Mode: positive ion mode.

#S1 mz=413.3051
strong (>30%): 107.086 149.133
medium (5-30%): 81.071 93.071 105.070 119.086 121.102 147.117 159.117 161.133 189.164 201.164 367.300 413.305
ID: Composition C27H41O3+; not identified further. Estimated probability 1.00. Collision energy 27.5.
Peak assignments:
  81.071 = C6H9+
  93.071 = C7H9+
  105.070 = C8H9+
  107.086 = C8H11+
  119.086 = C9H11+
  121.102 = C9H13+
  147.117 = C11H15+
  149.133 = C11H17+
  159.117 = C12H15+
  161.133 = C12H17+
  189.164 = C14H21+
  201.164 = C15H21+
  367.300 = C26H39O+ loss of CH2O2
  413.305 = C27H41O3+ (precursor)

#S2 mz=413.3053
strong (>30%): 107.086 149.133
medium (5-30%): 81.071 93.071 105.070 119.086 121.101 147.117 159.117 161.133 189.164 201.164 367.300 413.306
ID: Composition C27H41O3+; not identified further. Estimated probability 1.00. Collision energy 27.5.
Peak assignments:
  81.071 = C6H9+
  93.071 = C7H9+
  105.070 = C8H9+
  107.086 = C8H11+
  119.086 = C9H11+
  121.101 = C9H13+
  147.117 = C11H15+
  149.133 = C11H17+
  159.117 = C12H15+
  161.133 = C12H17+
  189.164 = C14H21+
  201.164 = C15H21+
  367.300 = C26H39O+ loss of CH2O2
  413.306 = C27H41O3+ (precursor)

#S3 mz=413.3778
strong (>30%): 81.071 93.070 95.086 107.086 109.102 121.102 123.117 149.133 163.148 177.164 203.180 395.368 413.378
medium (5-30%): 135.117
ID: Likely formula C29H48O ([M+H]+, ion C29H49O+). Estimated probability 0.84. Collision energy 27.5.
Peak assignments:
  81.071 = C6H9+
  93.070 = C7H9+
  95.086 = C7H11+
  107.086 = C8H11+
  109.102 = C8H13+
  121.102 = C9H13+
  123.117 = C9H15+
  135.117 = C10H15+
  149.133 = C11H17+
  163.148 = C12H19+
  177.164 = C13H21+
  203.180 = C15H23+
  395.368 = C29H47+ loss of H2O
  413.378 = C29H49O+ (precursor)

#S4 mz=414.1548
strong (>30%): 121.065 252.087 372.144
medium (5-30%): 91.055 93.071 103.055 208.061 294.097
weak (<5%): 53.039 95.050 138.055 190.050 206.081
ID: Best ion formula, uncertain: C22H24NO7+. Estimated probability 0.78. Collision energy 27.5.
Peak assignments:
  91.055 = C7H7+
  93.071 = C7H9+
  103.055 = C8H7+
  121.065 = C8H9O+
  190.050 = C10H8NO3+
  206.081 = C11H12NO3+
  208.061 = C10H10NO4+
  252.087 = C12H14NO5+ loss of C10H10O2
  294.097 = C14H16NO6+ loss of C8H8O
  372.144 = C20H22NO6+ loss of C2H2O

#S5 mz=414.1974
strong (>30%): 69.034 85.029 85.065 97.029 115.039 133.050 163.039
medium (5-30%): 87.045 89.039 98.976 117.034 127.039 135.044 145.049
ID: Likely formula C16H28O11 ([M+NH4]+, ion C16H32NO11+). Estimated probability 0.93. Collision energy 27.5.
Peak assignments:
  69.034 = C4H5O+
  85.029 = C4H5O2+
  85.065 = C5H9O+
  87.045 = C4H7O2+
  89.039 = C7H5+
  97.029 = C5H5O2+
  115.039 = C5H7O3+
  117.034 = C8H5O+
  127.039 = C6H7O3+
  133.050 = C5H9O4+
  135.044 = C8H7O2+
  145.049 = C6H9O4+
  163.039 = C9H7O3+

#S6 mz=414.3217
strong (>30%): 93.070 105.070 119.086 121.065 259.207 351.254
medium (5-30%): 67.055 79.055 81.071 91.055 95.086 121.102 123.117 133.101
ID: Likely formula C23H40O5 ([M+NH4]+, ion C23H44NO5+). Estimated probability 0.91. Collision energy 27.5.
Peak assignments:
  67.055 = C5H7+
  79.055 = C6H7+
  81.071 = C6H9+
  91.055 = C7H7+
  93.070 = C7H9+
  95.086 = C7H11+
  105.070 = C8H9+
  119.086 = C9H11+
  121.065 = C8H9O+
  121.102 = C9H13+
  123.117 = C9H15+
  133.101 = C10H13+
  351.254 = C21H35O4+ loss of C2H9NO

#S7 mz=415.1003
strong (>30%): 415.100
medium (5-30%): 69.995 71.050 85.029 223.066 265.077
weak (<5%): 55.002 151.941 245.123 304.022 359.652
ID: No confident match or formula. Collision energy 27.5.

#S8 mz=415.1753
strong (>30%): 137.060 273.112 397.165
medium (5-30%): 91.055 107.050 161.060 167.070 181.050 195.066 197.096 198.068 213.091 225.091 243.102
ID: Composition C23H27O7+; not identified further. Estimated probability 0.99. Collision energy 27.5.
Peak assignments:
  91.055 = C7H7+
  107.050 = C7H7O+
  137.060 = C8H9O2+
  161.060 = C10H9O2+
  167.070 = C9H11O3+
  181.050 = C9H9O4+
  195.066 = C10H11O4+
  197.096 = C14H13O+
  198.068 = C13H10O2+•
  213.091 = C14H13O2+
  225.091 = C15H13O2+ loss of C8H14O5
  243.102 = C15H15O3+ loss of C8H12O4
  273.112 = C16H17O4+ loss of C7H10O3
  397.165 = C23H25O6+ loss of H2O

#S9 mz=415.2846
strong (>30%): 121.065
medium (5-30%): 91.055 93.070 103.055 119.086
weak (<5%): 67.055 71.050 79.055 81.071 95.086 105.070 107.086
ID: Composition C26H39O4+; not identified further. Estimated probability 0.98. Collision energy 27.5.
Peak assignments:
  91.055 = C7H7+
  93.070 = C7H9+
  103.055 = C8H7+
  119.086 = C9H11+
  121.065 = C8H9O+

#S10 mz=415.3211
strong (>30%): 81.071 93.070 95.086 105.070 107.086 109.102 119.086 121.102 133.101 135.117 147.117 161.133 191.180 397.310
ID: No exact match. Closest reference: Asiatic Acid, CC1CCC2(C(=O)O)CCC3(C)C(=CCC4C5(C)CC(O)C(O)C(C)(CO)C5CCC43C)C2C1C ([M+H-H2O]+ 471.3469), shifted by -56.0262 (-C3H4O). Ion formula C27H43O3+. The formula is firmer than the structure. Collision energy 27.5.
Peak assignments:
  81.071 = C6H9+
  93.070 = C7H9+
  95.086 = C7H11+
  105.070 = C8H9+
  107.086 = C8H11+
  109.102 = C8H13+
  119.086 = C9H11+
  121.102 = C9H13+
  133.101 = C10H13+
  135.117 = C10H15+
  147.117 = C11H15+
  161.133 = C12H17+
  191.180 = C14H23+
  397.310 = C27H41O2+ loss of H2O

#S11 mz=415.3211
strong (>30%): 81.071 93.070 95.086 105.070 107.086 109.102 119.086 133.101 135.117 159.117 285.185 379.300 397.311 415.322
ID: Composition C27H43O3+; not identified further. Estimated probability 0.99. Collision energy 27.5.
Peak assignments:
  81.071 = C6H9+
  93.070 = C7H9+
  95.086 = C7H11+
  105.070 = C8H9+
  107.086 = C8H11+
  109.102 = C8H13+
  119.086 = C9H11+
  133.101 = C10H13+
  135.117 = C10H15+
  159.117 = C12H15+
  285.185 = C19H25O2+ loss of C8H18O
  379.300 = C27H39O+ loss of 2 H2O
  397.311 = C27H41O2+ loss of H2O
  415.322 = C27H43O3+ (precursor)

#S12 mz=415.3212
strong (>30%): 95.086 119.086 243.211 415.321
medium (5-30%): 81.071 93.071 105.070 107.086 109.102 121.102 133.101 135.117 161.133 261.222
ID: Composition C27H43O3+; not identified further. Estimated probability 0.99. Collision energy 27.5.
Peak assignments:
  81.071 = C6H9+
  93.071 = C7H9+
  95.086 = C7H11+
  105.070 = C8H9+
  107.086 = C8H11+
  109.102 = C8H13+
  119.086 = C9H11+
  121.102 = C9H13+
  133.101 = C10H13+
  135.117 = C10H15+
  161.133 = C12H17+
  243.211 = C18H27+ loss of C9H16O3
  261.222 = C18H29O+ loss of C9H14O2
  415.321 = C27H43O3+ (precursor)

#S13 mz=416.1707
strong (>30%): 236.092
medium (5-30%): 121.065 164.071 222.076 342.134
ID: Composition C22H26NO7+; not identified further. Estimated probability 0.99. Collision energy 27.5.
Peak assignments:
  121.065 = C8H9O+
  164.071 = C9H10NO2+
  222.076 = C11H12NO4+ loss of C11H14O3
  236.092 = C12H14NO4+ loss of C10H12O3
  342.134 = C19H20NO5+ loss of C3H6O2

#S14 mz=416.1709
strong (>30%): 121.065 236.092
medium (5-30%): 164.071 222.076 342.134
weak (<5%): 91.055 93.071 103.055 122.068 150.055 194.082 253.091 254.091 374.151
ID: Composition C22H26NO7+; not identified further. Estimated probability 0.99. Collision energy 27.5.
Peak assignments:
  93.071 = C7H9+
  121.065 = C8H9O+
  164.071 = C9H10NO2+
  194.082 = C10H12NO3+
  222.076 = C11H12NO4+ loss of C11H14O3
  236.092 = C12H14NO4+ loss of C10H12O3
  342.134 = C19H20NO5+ loss of C3H6O2

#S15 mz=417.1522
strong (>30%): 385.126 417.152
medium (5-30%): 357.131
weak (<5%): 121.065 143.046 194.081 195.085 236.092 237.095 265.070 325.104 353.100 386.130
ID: Likely formula C20H26O8 ([M+Na]+, ion C20H26NaO8+). Estimated probability 0.98. Collision energy 27.5.
Peak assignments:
  121.065 = C8H9O+
  357.131 = C18H22NaO6+ loss of C2H4O2
  385.126 = C19H22NaO7+ loss of CH4O
  417.152 = C20H26NaO8+ (precursor)

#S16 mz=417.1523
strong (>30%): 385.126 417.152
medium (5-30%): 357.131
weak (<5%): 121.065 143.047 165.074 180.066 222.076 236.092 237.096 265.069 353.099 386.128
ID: Likely formula C20H26O8 ([M+Na]+, ion C20H26NaO8+). Likely class: Phenols. Estimated probability 0.98. Collision energy 27.5.
Peak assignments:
  121.065 = C8H9O+
  357.131 = C18H22NaO6+ loss of C2H4O2
  385.126 = C19H22NaO7+ loss of CH4O
  417.152 = C20H26NaO8+ (precursor)

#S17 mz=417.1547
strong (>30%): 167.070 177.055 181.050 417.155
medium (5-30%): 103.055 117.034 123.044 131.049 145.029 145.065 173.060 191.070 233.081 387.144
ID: Composition C22H25O8+; not identified further. Estimated probability 0.98. Collision energy 27.5.
Peak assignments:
  103.055 = C8H7+
  117.034 = C8H5O+
  123.044 = C7H7O2+
  131.049 = C9H7O+
  145.029 = C9H5O2+
  145.065 = C10H9O+
  167.070 = C9H11O3+
  173.060 = C11H9O2+
  177.055 = C10H9O3+
  181.050 = C9H9O4+
  191.070 = C11H11O3+
  233.081 = C13H13O4+ loss of C9H12O4
  387.144 = C21H23O7+ loss of CH2O
  417.155 = C22H25O8+ (precursor)

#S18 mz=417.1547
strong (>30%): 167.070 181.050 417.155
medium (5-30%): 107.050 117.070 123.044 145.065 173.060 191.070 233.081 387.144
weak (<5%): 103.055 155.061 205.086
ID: Composition C22H25O8+; not identified further. Estimated probability 0.99. Collision energy 27.5.
Structure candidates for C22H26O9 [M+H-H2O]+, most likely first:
  Ciwujiatone, COc1cc(C(=O)C2COC(c3cc(OC)c(O)c(OC)c3)C2CO)cc(OC)c1O (34%)
  something else (66%)
Peak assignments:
  107.050 = C7H7O+
  117.070 = C9H9+
  123.044 = C7H7O2+
  145.065 = C10H9O+
  167.070 = C9H11O3+
  173.060 = C11H9O2+
  181.050 = C9H9O4+
  191.070 = C11H11O3+
  233.081 = C13H13O4+ loss of C9H12O4
  387.144 = C21H23O7+ loss of CH2O
  417.155 = C22H25O8+ (precursor)

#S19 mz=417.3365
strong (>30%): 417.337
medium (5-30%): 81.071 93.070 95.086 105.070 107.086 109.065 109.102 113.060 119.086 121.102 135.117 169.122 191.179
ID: Level 3: related to the [M+H-H2O]+ ion of Panaxatriol, CC1(C)CCCC(C)(C2CCC3(C)C2C(O)CC2C4(C)CCC(O)C(C)(C)C4C(O)CC23C)O1, with -C3H6 (-42.0470 Da). Ion formula C27H45O3+. The scaffold is a hypothesis. Collision energy 27.5.
Peak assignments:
  81.071 = C6H9+
  93.070 = C7H9+
  95.086 = C7H11+
  105.070 = C8H9+
  107.086 = C8H11+
  109.065 = C7H9O+
  109.102 = C8H13+
  119.086 = C9H11+
  121.102 = C9H13+
  135.117 = C10H15+
  417.337 = C27H45O3+ (precursor)

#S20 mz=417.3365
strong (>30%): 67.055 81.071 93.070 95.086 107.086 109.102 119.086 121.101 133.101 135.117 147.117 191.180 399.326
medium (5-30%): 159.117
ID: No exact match. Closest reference: ChenoDeoxyCholic acid, CC(CCC(=O)O)C1CCC2C3C(O)CC4CC(O)CCC4(C)C3CCC12C ([M+H-H2O]+ 375.2894), shifted by +42.0470 (+C3H6). Ion formula C27H45O3+. The formula is firmer than the structure. Collision energy 27.5.
Peak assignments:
  67.055 = C5H7+
  81.071 = C6H9+
  93.070 = C7H9+
  95.086 = C7H11+
  107.086 = C8H11+
  109.102 = C8H13+
  119.086 = C9H11+
  121.101 = C9H13+
  133.101 = C10H13+
  135.117 = C10H15+
  147.117 = C11H15+
  159.117 = C12H15+
  191.180 = C14H23+
  399.326 = C27H43O2+ loss of H2O

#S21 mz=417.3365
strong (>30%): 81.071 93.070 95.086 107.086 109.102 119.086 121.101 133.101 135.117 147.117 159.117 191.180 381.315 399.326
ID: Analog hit: ChenoDeoxyCholic acid | CC(CCC(=O)O)C1CCC2C3C(O)CC4CC(O)CCC4(C)C3CCC12C | [M+H-H2O]+ | delta +42.0470 | +C3H6. Ion formula C27H45O3+. Treat the relationship as a lead only. Collision energy 27.5.
Peak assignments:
  81.071 = C6H9+
  93.070 = C7H9+
  95.086 = C7H11+
  107.086 = C8H11+
  109.102 = C8H13+
  119.086 = C9H11+
  121.101 = C9H13+
  133.101 = C10H13+
  135.117 = C10H15+
  147.117 = C11H15+
  159.117 = C12H15+
  191.180 = C14H23+
  381.315 = C27H41O+ loss of 2 H2O
  399.326 = C27H43O2+ loss of H2O

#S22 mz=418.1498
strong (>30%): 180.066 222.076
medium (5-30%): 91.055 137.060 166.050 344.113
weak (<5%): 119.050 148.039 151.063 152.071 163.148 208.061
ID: Best ion formula, uncertain: C21H24NO8+. Estimated probability 0.61. Collision energy 27.5.
Peak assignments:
  91.055 = C7H7+
  119.050 = C8H7O+
  137.060 = C8H9O2+
  152.071 = C8H10NO2+
  166.050 = C8H8NO3+
  180.066 = C9H10NO3+
  222.076 = C11H12NO4+ loss of C10H12O4
  344.113 = C18H18NO6+ loss of C3H6O2

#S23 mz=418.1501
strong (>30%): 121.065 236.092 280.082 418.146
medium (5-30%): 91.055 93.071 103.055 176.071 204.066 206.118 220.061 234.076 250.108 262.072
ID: Unassigned. Collision energy 27.5.

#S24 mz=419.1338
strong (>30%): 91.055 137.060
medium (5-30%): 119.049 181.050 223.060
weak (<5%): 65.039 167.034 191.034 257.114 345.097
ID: Composition C21H23O9+; not identified further. Estimated probability 0.98. Collision energy 27.5.
Peak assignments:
  91.055 = C7H7+
  119.049 = C8H7O+
  137.060 = C8H9O2+
  181.050 = C9H9O4+
  223.060 = C11H11O5+ loss of C10H12O4

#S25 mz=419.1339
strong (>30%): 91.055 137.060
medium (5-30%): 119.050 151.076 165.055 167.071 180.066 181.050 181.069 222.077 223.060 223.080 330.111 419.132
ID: Composition C21H23O9+; not identified further. Estimated probability 0.98. Collision energy 27.5.
Peak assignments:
  91.055 = C7H7+
  119.050 = C8H7O+
  137.060 = C8H9O2+
  151.076 = C9H11O2+
  165.055 = C9H9O3+
  167.071 = C9H11O3+
  181.050 = C9H9O4+
  223.060 = C11H11O5+ loss of C10H12O4
  419.132 = C21H23O9+ (precursor)

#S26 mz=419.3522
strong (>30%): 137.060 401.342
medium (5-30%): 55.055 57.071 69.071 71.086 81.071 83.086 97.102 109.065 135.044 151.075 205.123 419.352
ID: Composition C27H47O3+; not identified further. Likely class: Prenol lipids. Estimated probability 1.00. Collision energy 27.5.
Peak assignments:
  55.055 = C4H7+
  57.071 = C4H9+
  69.071 = C5H9+
  71.086 = C5H11+
  81.071 = C6H9+
  83.086 = C6H11+
  97.102 = C7H13+
  109.065 = C7H9O+
  135.044 = C8H7O2+
  137.060 = C8H9O2+
  151.075 = C9H11O2+
  205.123 = C13H17O2+
  401.342 = C27H45O2+ loss of H2O
  419.352 = C27H47O3+ (precursor)

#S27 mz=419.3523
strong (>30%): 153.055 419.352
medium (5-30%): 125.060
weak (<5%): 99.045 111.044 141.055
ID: Likely formula C27H46O3 ([M+H]+, ion C27H47O3+). Estimated probability 0.90. Collision energy 27.5.
Structure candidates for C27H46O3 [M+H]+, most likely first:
  CCCCCCCCCCCCCCCCCCCCC1=CC(=O)C=C(OC)C1=O (in silico) (8%)
  COc1c(O)cc(O)cc1CCC(C)CCCC(C)CCCC(C)CCC=C(C)C (4%)
  something else (88%)
Peak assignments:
  125.060 = C7H9O2+
  141.055 = C7H9O3+
  153.055 = C8H9O3+
  419.352 = C27H47O3+ (precursor)

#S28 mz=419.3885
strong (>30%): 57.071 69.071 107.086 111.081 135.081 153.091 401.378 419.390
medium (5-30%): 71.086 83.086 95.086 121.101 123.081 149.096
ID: Likely formula C28H50O2 ([M+H]+, ion C28H51O2+). Likely class: Prenol lipids. Estimated probability 0.82. Collision energy 27.5.
Structure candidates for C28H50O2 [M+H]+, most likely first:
  CC(=CCC1C=C(O)C(C)=C(C)C1O)CCCC(C)CCCC(C)CCCC(C)C (6%)
  CC1=C2OC(C)(CCCC(C)CCCC(C)CCCC(C)C)CCC2=CC(O)C1C (6%)
  something else (88%)
Peak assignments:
  57.071 = C4H9+
  69.071 = C5H9+
  71.086 = C5H11+
  83.086 = C6H11+
  95.086 = C7H11+
  107.086 = C8H11+
  111.081 = C7H11O+
  121.101 = C9H13+
  123.081 = C8H11O+
  135.081 = C9H11O+
  149.096 = C10H13O+
  153.091 = C9H13O2+
  401.378 = C28H49O+ loss of H2O
  419.390 = C28H51O2+ (precursor)

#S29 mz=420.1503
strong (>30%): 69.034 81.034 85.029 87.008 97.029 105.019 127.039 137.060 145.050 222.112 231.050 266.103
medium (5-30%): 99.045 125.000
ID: Composition C17H26NO11+; not identified further. Estimated probability 1.00. Collision energy 27.5.
Peak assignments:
  69.034 = C4H5O+
  81.034 = C5H5O+
  85.029 = C4H5O2+
  87.008 = C3H3O3+
  97.029 = C5H5O2+
  99.045 = C5H7O2+
  105.019 = C3H5O4+
  127.039 = C6H7O3+
  137.060 = C8H9O2+
  145.050 = C6H9O4+
  222.112 = C12H16NO3+ loss of C5H10O8
  231.050 = C9H11O7+ loss of C8H15NO4
  266.103 = C13H16NO5+ loss of C4H10O6

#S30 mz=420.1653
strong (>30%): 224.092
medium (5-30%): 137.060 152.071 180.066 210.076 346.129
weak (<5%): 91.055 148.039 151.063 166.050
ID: Composition C21H26NO8+; not identified further. Estimated probability 1.00. Collision energy 27.5.
Peak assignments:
  137.060 = C8H9O2+
  152.071 = C8H10NO2+
  180.066 = C9H10NO3+
  210.076 = C10H12NO4+
  224.092 = C11H14NO4+ loss of C10H12O4
  346.129 = C18H20NO6+ loss of C3H6O2

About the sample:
Study organism: Osmanthus fragrans
MS platform: Q Exactive
Dataset: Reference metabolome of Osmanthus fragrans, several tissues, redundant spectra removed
